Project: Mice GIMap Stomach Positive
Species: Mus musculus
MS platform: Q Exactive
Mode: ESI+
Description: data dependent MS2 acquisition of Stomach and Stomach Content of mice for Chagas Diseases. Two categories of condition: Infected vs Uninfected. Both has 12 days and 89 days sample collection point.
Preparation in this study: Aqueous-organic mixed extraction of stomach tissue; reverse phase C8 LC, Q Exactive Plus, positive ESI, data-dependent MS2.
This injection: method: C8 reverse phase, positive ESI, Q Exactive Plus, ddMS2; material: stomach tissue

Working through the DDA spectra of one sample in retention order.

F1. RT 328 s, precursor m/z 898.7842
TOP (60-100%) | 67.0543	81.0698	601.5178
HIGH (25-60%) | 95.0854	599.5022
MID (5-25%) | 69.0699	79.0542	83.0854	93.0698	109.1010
Lipid: TG 54:5 (C57H100O6, [M+NH4]+).
Peak formulas, by exact mass: 67.0543 C5H7+ | 69.0699 C5H9+ | 79.0542 C6H7+ | 81.0698 C6H9+ | 83.0854 C6H11+ | 93.0698 C7H9+ | 95.0854 C7H11+ | 109.1010 C8H13+ | 599.5022 C39H67O4+ | 601.5178 C39H69O4+

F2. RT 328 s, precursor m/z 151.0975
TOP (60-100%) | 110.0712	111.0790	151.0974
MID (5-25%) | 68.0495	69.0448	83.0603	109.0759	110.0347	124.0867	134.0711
Composition C7H11N4+; not identified further.
Peak formulas, by exact mass: 68.0495 C4H6N+ loss of C3H5N3 | 69.0448 C3H5N2+ loss of C4H6N2 | 83.0603 C4H7N2+ loss of C3H4N2 | 109.0759 C6H9N2+ loss of CH2N2 | 110.0712 C5H8N3+ loss of C2H3N | 124.0867 C6H10N3+ loss of HCN | 134.0711 C7H8N3+ loss of NH3 | 151.0974 precursor

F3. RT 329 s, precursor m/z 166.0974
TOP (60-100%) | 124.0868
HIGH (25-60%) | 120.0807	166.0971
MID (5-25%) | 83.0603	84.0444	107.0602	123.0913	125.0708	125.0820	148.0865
Composition C8H12N3O+; not identified further.
Peak formulas, by exact mass: 83.0603 C4H7N2+ loss of C4H5NO | 84.0444 C4H6NO+ loss of C4H6N2 | 107.0602 C6H7N2+ loss of C2H5NO | 123.0913 C7H11N2+ loss of HNCO | 124.0868 C6H10N3+ loss of C2H2O | 125.0708 C6H9N2O+ loss of C2H3N | 148.0865 C8H10N3+ loss of H2O | 166.0971 precursor

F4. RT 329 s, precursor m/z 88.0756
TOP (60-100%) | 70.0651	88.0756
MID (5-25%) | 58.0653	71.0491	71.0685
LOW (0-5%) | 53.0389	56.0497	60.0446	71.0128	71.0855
Likely formula C4H9NO ([M+H]+, ion C4H10NO+).
Chance of each structure for C4H9NO [M+H]+: 2-(1-Aziridinyl)ethanol, OCCN1CC1, p=9% | pyrrolidin-3-ol, OC1CCNC1, p=4% | something else, p=87%
Peak formulas, by exact mass: 53.0389 C4H5+ loss of H2O + NH3 | 58.0653 C3H8N+ loss of CH2O | 60.0446 C2H6NO+ loss of C2H4 | 70.0651 C4H8N+ loss of H2O | 71.0491 C4H7O+ loss of NH3 | 88.0756 precursor

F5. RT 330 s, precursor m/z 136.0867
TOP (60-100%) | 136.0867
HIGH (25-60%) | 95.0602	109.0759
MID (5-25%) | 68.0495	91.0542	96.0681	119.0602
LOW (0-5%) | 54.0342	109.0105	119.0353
Composition C7H10N3+; not identified further.
Peak formulas, by exact mass: 54.0342 C3H4N+ loss of C4H6N2 | 68.0495 C4H6N+ loss of C3H4N2 | 95.0602 C5H7N2+ loss of C2H3N | 109.0759 C6H9N2+ loss of HCN | 119.0602 C7H7N2+ loss of NH3 | 136.0867 precursor

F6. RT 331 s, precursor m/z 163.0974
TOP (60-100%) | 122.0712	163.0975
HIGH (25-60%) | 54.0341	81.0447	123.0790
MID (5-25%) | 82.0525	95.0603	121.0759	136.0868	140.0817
Composition C8H11N4+; not identified further.
Peak formulas, by exact mass: 54.0341 C3H4N+ | 81.0447 C4H5N2+ loss of C4H6N2 | 95.0603 C5H7N2+ loss of C3H4N2 | 121.0759 C7H9N2+ loss of CH2N2 | 122.0712 C6H8N3+ loss of C2H3N | 123.0790 C6H9N3+• | 136.0868 C7H10N3+ loss of HCN | 163.0975 precursor

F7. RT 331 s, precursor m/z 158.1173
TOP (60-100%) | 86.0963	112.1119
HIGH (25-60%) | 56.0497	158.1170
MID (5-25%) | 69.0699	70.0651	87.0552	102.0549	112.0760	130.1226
Likely formula C8H15NO2 ([M+H]+, ion C8H16NO2+). Class: Carboxylic acids and derivatives.
Chance of each structure for C8H15NO2 [M+H]+: 2-(ethenylamino)-4-methylpentanoic acid, C=CNC(CC(C)C)C(=O)O, p=13% | 2-methyl-4-(2-methylpropyl)-1,3-oxazolidin-5-one, CC(C)CC1NC(C)OC1=O, p=4% | something else, p=83%
Peak formulas, by exact mass: 56.0497 C3H6N+ | 69.0699 C5H9+ loss of C3H7NO2 | 70.0651 C4H8N+ loss of C4H8O2 | 86.0963 C5H12N+ loss of C3H4O2 | 102.0549 C4H8NO2+ loss of C4H8 | 112.0760 C6H10NO+ loss of C2H6O | 112.1119 C7H14N+ loss of CH2O2 | 130.1226 C7H16NO+ loss of CO | 158.1170 precursor

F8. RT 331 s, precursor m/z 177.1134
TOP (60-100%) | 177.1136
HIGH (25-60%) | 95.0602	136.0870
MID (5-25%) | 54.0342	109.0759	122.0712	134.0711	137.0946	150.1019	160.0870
Composition C9H13N4+; not identified further.
Peak formulas, by exact mass: 54.0342 C3H4N+ | 95.0602 C5H7N2+ loss of C4H6N2 | 109.0759 C6H9N2+ loss of C3H4N2 | 122.0712 C6H8N3+ loss of C3H5N | 134.0711 C7H8N3+ loss of C2H5N | 136.0870 C7H10N3+ loss of C2H3N | 137.0946 C7H11N3+• | 150.1019 C8H12N3+ loss of HCN | 160.0870 C9H10N3+ loss of NH3 | 177.1136 precursor

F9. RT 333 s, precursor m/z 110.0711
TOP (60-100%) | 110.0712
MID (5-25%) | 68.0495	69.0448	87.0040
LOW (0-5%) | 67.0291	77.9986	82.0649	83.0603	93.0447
Composition C5H8N3+; not identified further.
Peak formulas, by exact mass: 67.0291 C3H3N2+ loss of C2H5N | 68.0495 C4H6N+ loss of CH2N2 | 69.0448 C3H5N2+ loss of C2H3N | 83.0603 C4H7N2+ loss of HCN | 93.0447 C5H5N2+ loss of NH3 | 110.0712 precursor

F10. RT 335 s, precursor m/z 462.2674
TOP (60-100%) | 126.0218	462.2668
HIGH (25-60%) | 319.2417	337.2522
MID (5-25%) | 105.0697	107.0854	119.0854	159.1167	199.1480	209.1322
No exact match. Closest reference: Taurocholic acid, CC(CCC(=O)NCCS(=O)(=O)O)C1CCC2C3C(O)CC4CC(O)CCC4(C)C3CC(O)C12C ([M+H-2H2O]+ 480.2778), shifted by -18.0106 (-H2O). Ion formula C26H40NO4S+.
Peak formulas, by exact mass: 105.0697 C8H9+ | 107.0854 C8H11+ | 119.0854 C9H11+ | 126.0218 C2H8NO3S+ | 159.1167 C12H15+ | 199.1480 C15H19+ | 209.1322 C16H17+ | 319.2417 C24H31+ | 337.2522 C24H33O+ | 462.2668 precursor

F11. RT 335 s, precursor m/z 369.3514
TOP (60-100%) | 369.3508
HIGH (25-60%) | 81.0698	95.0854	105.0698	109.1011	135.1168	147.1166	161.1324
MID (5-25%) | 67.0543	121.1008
Composition C27H45+; not identified further. Class: Steroids and steroid derivatives.
Peak formulas, by exact mass: 67.0543 C5H7+ | 81.0698 C6H9+ | 95.0854 C7H11+ | 105.0698 C8H9+ | 109.1011 C8H13+ | 121.1008 C9H13+ | 135.1168 C10H15+ | 147.1166 C11H15+ | 161.1324 C12H17+ | 369.3508 precursor

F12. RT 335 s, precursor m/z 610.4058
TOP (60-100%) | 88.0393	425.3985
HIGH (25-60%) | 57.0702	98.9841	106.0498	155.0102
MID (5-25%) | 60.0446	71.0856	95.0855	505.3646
Lipid LPS 24:0 (C30H60NO9P, [M+H]+); chains and positions are not fixed.
Peak formulas, by exact mass: 57.0702 C4H9+ | 60.0446 C2H6NO+ | 71.0856 C5H11+ | 88.0393 C3H6NO2+ | 95.0855 C7H11+ | 98.9841 H4O4P+ | 106.0498 C3H8NO3+ | 155.0102 C3H8O5P+ | 425.3985 C27H53O3+ | 505.3646 C27H54O6P+

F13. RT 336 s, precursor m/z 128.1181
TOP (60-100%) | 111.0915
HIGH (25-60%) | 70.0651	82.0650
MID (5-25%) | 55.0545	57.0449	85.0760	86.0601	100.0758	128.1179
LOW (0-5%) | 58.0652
Likely formula C6H13N3 ([M+H]+, ion C6H14N3+).
Chance of each structure for C6H13N3 [M+H]+: 2-(2-methyl-4,5-dihydroimidazol-1-yl)ethanamine, CC1=NCCN1CCN, p=23% | (2-methyl-1,4,5,6-tetrahydropyrimidin-6-yl)methanamine, CC1=NCCC(CN)N1, p=6% | 2,6-dimethyl-1,4,5,6-tetrahydropyrimidin-4-amine, CC1=NC(N)CC(C)N1, p=4% | something else, p=67%
Peak formulas, by exact mass: 55.0545 C4H7+ loss of C2H7N3 | 57.0449 C2H5N2+ loss of C4H9N | 58.0652 C3H8N+ loss of C3H6N2 | 70.0651 C4H8N+ loss of C2H6N2 | 82.0650 C5H8N+ loss of CH6N2 | 85.0760 C4H9N2+ loss of C2H5N | 111.0915 C6H11N2+ loss of NH3 | 128.1179 precursor

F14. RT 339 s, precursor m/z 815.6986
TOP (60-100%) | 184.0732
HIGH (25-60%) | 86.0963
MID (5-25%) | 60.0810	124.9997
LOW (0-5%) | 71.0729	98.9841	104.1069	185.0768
sphingomyelin; SM 42:1;O2; C47H95N2O6P; [M+H]+.
Peak formulas, by exact mass: 60.0810 C3H10N+ | 86.0963 C5H12N+ | 124.9997 C2H6O4P+ | 184.0732 C5H15NO4P+

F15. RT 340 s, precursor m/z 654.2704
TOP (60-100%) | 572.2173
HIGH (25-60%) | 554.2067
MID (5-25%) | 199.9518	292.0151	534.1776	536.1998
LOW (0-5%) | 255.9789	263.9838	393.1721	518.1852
Unknown.

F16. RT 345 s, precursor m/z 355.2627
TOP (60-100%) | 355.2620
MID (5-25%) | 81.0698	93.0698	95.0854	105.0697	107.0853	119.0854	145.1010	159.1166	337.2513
Composition C24H35O2+; not identified further. Class: Steroids and steroid derivatives.
Peak formulas, by exact mass: 81.0698 C6H9+ | 93.0698 C7H9+ | 95.0854 C7H11+ | 105.0697 C8H9+ | 107.0853 C8H11+ | 119.0854 C9H11+ | 145.1010 C11H13+ | 159.1166 C12H15+ | 337.2513 C24H33O+ loss of H2O | 355.2620 precursor

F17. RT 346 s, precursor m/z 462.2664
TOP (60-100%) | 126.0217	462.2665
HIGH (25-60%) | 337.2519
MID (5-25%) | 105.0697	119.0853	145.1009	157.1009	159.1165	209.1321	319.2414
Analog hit: Taurocholic acid | CC(CCC(=O)NCCS(=O)(=O)O)C1CCC2C3C(O)CC4CC(O)CCC4(C)C3CC(O)C12C | [M+H-2H2O]+ | delta -18.0106 | -H2O. Ion formula C26H40NO4S+.
Peak formulas, by exact mass: 105.0697 C8H9+ | 119.0853 C9H11+ | 126.0217 C2H8NO3S+ | 145.1009 C11H13+ | 157.1009 C12H13+ | 159.1165 C12H15+ | 209.1321 C16H17+ | 319.2414 C24H31+ | 337.2519 C24H33O+ | 462.2665 precursor

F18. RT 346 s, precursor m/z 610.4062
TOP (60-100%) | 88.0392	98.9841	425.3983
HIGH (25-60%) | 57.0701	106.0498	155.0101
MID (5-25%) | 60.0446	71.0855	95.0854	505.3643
Lipid LPS 24:0 (C30H60NO9P, [M+H]+); chains and positions are not fixed.
Peak formulas, by exact mass: 57.0701 C4H9+ | 60.0446 C2H6NO+ | 71.0855 C5H11+ | 88.0392 C3H6NO2+ | 95.0854 C7H11+ | 98.9841 H4O4P+ | 106.0498 C3H8NO3+ | 155.0101 C3H8O5P+ | 425.3983 C27H53O3+ | 505.3643 C27H54O6P+

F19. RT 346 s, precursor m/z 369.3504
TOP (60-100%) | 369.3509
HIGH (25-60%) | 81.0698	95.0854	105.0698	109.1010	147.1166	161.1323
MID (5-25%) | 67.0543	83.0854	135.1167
Composition C27H45+; not identified further. Class: Steroids and steroid derivatives.
Peak formulas, by exact mass: 67.0543 C5H7+ | 81.0698 C6H9+ | 83.0854 C6H11+ | 95.0854 C7H11+ | 105.0698 C8H9+ | 109.1010 C8H13+ | 135.1167 C10H15+ | 147.1166 C11H15+ | 161.1323 C12H17+ | 369.3509 precursor

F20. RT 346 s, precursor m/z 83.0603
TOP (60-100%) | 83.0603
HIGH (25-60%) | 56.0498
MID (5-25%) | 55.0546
Likely formula C4H6N2 ([M+H]+, ion C4H7N2+).
Chance of each structure for C4H6N2 [M+H]+: Fomepizole, Cc1cn[nH]c1, p=25% | 4-methylimidazole, Cc1cnc[nH]1, p=5% | N-methylpyrazole, Cn1cccn1, p=4% | 5-methyl-1H-pyrazole, Cc1ccn[nH]1, p=3% | 1-Methylimidazole, Cn1ccnc1, p=3% | something else, p=60%
Peak formulas, by exact mass: 56.0498 C3H6N+ loss of HCN | 83.0603 precursor

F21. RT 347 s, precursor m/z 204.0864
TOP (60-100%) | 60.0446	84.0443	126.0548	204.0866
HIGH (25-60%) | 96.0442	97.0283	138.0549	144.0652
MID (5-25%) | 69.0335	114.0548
Composition C8H14NO5+; not identified further.
Peak formulas, by exact mass: 60.0446 C2H6NO+ | 69.0335 C4H5O+ | 84.0443 C4H6NO+ | 96.0442 C5H6NO+ | 97.0283 C5H5O2+ | 114.0548 C5H8NO2+ loss of C3H6O3 | 126.0548 C6H8NO2+ loss of C2H6O3 | 138.0549 C7H8NO2+ loss of CH6O3 | 144.0652 C6H10NO3+ loss of C2H4O2 | 204.0866 precursor

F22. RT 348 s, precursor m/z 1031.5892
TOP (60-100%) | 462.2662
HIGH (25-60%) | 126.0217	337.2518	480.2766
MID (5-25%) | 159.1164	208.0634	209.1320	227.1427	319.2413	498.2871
Composition C52H91N2O14S2+; not identified further. Class: Steroids and steroid derivatives.
Chance of each structure for C26H45NO7S [2M+H]+: Taurocholic acid, CC(CCC(=O)NCCS(=O)(=O)O)C1CCC2C3C(O)CC4CC(O)CCC4(C)C3CC(O)C12C, p=30% | something else, p=70%
Peak formulas, by exact mass: 126.0217 C2H8NO3S+ | 159.1164 C12H15+ | 208.0634 C7H14NO4S+ | 227.1427 C16H19O+ | 462.2662 C26H40NO4S+

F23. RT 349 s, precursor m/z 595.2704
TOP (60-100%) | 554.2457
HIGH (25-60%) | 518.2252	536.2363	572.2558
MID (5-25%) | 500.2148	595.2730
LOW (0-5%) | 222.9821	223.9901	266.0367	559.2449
Unassigned.

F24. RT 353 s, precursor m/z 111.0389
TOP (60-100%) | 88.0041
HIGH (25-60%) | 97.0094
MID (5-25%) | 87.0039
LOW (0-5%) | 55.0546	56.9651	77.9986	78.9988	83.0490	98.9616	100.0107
Unassigned.

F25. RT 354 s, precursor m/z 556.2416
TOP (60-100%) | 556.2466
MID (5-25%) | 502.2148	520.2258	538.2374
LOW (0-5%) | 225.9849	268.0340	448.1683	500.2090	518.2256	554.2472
Not annotated.

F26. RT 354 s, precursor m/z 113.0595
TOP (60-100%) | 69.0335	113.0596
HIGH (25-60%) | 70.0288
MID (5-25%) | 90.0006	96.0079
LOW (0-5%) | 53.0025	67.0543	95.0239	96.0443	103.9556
Composition C6H9O2+; not identified further. Class: Carboxylic acids and derivatives.
Chance of each structure for C6H10O3 [M+H-H2O]+: (Hydroxyethyl)methacrylate, C=C(C)C(=O)OCCO, p=49% | something else, p=51%
Peak formulas, by exact mass: 69.0335 C4H5O+ loss of C2H4O | 113.0596 precursor

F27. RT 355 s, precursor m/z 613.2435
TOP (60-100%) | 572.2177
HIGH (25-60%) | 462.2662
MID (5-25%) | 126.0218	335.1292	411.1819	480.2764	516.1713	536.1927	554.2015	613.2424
Unknown.

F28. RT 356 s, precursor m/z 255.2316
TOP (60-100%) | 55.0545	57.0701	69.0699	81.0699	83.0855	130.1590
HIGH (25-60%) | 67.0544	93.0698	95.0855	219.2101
Composition C16H31O2+; not identified further. Class: Fatty Acyls.
Peak formulas, by exact mass: 55.0545 C4H7+ | 57.0701 C4H9+ | 67.0544 C5H7+ | 69.0699 C5H9+ | 81.0699 C6H9+ | 83.0855 C6H11+ | 93.0698 C7H9+ | 95.0855 C7H11+ | 219.2101 C16H27+ loss of 2 H2O

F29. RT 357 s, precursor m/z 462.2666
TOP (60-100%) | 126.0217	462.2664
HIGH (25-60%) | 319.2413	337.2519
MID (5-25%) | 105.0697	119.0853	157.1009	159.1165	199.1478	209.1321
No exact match. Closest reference: Taurocholic acid, CC(CCC(=O)NCCS(=O)(=O)O)C1CCC2C3C(O)CC4CC(O)CCC4(C)C3CC(O)C12C ([M+H-2H2O]+ 480.2778), shifted by -18.0106 (-H2O). Ion formula C26H40NO4S+. Co-elutes with F27, which gives this ion as a fragment: possibly formed in the source.
Peak formulas, by exact mass: 105.0697 C8H9+ | 119.0853 C9H11+ | 126.0217 C2H8NO3S+ | 157.1009 C12H13+ | 159.1165 C12H15+ | 199.1478 C15H19+ | 209.1321 C16H17+ | 319.2413 C24H31+ | 337.2519 C24H33O+ | 462.2664 precursor

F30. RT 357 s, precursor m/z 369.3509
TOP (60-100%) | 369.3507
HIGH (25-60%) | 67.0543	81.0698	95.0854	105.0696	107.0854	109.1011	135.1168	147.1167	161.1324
Composition C27H45+; not identified further. Class: Steroids and steroid derivatives.
Peak formulas, by exact mass: 67.0543 C5H7+ | 81.0698 C6H9+ | 95.0854 C7H11+ | 105.0696 C8H9+ | 107.0854 C8H11+ | 109.1011 C8H13+ | 135.1168 C10H15+ | 147.1167 C11H15+ | 161.1324 C12H17+ | 369.3507 precursor

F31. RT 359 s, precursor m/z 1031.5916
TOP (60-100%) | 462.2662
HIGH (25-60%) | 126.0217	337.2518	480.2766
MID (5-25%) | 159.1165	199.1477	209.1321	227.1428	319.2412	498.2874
Composition C52H91N2O14S2+; not identified further. Class: Steroids and steroid derivatives.
Chance of each structure for C26H45NO7S [2M+H]+: taurohyocholic acid, CC(CCC(=O)NCCS(=O)(=O)O)C1CCC2C3C(O)C(O)C4CC(O)CCC4(C)C3CCC12C, p=30% | something else, p=70%
Peak formulas, by exact mass: 126.0217 C2H8NO3S+ | 159.1165 C12H15+ | 199.1477 C15H19+ | 227.1428 C16H19O+ | 462.2662 C26H40NO4S+ | 498.2874 C26H44NO6S+

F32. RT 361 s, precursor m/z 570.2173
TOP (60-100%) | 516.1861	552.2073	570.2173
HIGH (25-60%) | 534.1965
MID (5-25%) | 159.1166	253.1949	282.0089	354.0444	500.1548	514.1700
Precursor ion composition C26H36NO13+; no structure assigned.
Peak formulas, by exact mass: 159.1166 C12H15+ | 253.1949 C19H25+ | 282.0089 C7H8NO11+ | 354.0444 C14H12NO10+ | 500.1548 C25H26NO10+ loss of CH10O3 | 516.1861 C26H30NO10+ loss of 3 H2O | 534.1965 C26H32NO11+ loss of 2 H2O | 552.2073 C26H34NO12+ loss of H2O | 570.2173 precursor

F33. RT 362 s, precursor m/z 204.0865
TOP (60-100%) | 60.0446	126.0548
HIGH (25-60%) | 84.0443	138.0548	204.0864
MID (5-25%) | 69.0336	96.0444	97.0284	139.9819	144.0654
Composition C8H14NO5+; not identified further. Class: Organooxygen compounds.
Peak formulas, by exact mass: 60.0446 C2H6NO+ | 69.0336 C4H5O+ | 84.0443 C4H6NO+ | 96.0444 C5H6NO+ | 97.0284 C5H5O2+ | 126.0548 C6H8NO2+ loss of C2H6O3 | 138.0548 C7H8NO2+ loss of CH6O3 | 144.0654 C6H10NO3+ loss of C2H4O2 | 204.0864 precursor

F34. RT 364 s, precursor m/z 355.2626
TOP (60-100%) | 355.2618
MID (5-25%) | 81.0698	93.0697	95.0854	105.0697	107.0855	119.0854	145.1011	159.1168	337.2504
Composition C24H35O2+; not identified further. Class: Steroids and steroid derivatives.
Peak formulas, by exact mass: 81.0698 C6H9+ | 93.0697 C7H9+ | 95.0854 C7H11+ | 105.0697 C8H9+ | 107.0855 C8H11+ | 119.0854 C9H11+ | 145.1011 C11H13+ | 159.1168 C12H15+ | 355.2618 precursor

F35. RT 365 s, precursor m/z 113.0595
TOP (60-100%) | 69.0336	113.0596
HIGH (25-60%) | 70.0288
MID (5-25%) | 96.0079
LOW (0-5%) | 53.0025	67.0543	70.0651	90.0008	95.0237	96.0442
Composition C6H9O2+; not identified further. Class: Carboxylic acids and derivatives.
Chance of each structure for C6H10O3 [M+H-H2O]+: (Hydroxyethyl)methacrylate, C=C(C)C(=O)OCCO, p=49% | something else, p=51%
Peak formulas, by exact mass: 53.0025 C3HO+ loss of C3H8O | 69.0336 C4H5O+ loss of C2H4O | 113.0596 precursor

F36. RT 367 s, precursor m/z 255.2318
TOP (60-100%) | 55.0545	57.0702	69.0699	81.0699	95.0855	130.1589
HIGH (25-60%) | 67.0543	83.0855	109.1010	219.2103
Composition C16H31O2+; not identified further. Class: Fatty Acyls.
Peak formulas, by exact mass: 55.0545 C4H7+ | 57.0702 C4H9+ | 67.0543 C5H7+ | 69.0699 C5H9+ | 81.0699 C6H9+ | 83.0855 C6H11+ | 95.0855 C7H11+ | 109.1010 C8H13+ | 219.2103 C16H27+ loss of 2 H2O

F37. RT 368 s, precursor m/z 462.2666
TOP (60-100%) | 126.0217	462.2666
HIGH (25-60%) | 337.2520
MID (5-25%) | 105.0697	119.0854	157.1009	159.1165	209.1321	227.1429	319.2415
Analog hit: Taurocholic acid | CC(CCC(=O)NCCS(=O)(=O)O)C1CCC2C3C(O)CC4CC(O)CCC4(C)C3CC(O)C12C | [M+H-2H2O]+ | delta -18.0106 | -H2O. That gives C26H40NO4S+.
Peak formulas, by exact mass: 105.0697 C8H9+ | 119.0854 C9H11+ | 126.0217 C2H8NO3S+ | 157.1009 C12H13+ | 159.1165 C12H15+ | 209.1321 C16H17+ | 319.2415 C24H31+ | 337.2520 C24H33O+ | 462.2666 precursor

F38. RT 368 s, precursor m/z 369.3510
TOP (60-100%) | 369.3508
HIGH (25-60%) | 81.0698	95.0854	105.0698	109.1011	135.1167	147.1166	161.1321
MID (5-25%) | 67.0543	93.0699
Composition C27H45+; not identified further. Class: Steroids and steroid derivatives.
Peak formulas, by exact mass: 67.0543 C5H7+ | 81.0698 C6H9+ | 93.0699 C7H9+ | 95.0854 C7H11+ | 105.0698 C8H9+ | 109.1011 C8H13+ | 135.1167 C10H15+ | 147.1166 C11H15+ | 161.1321 C12H17+ | 369.3508 precursor
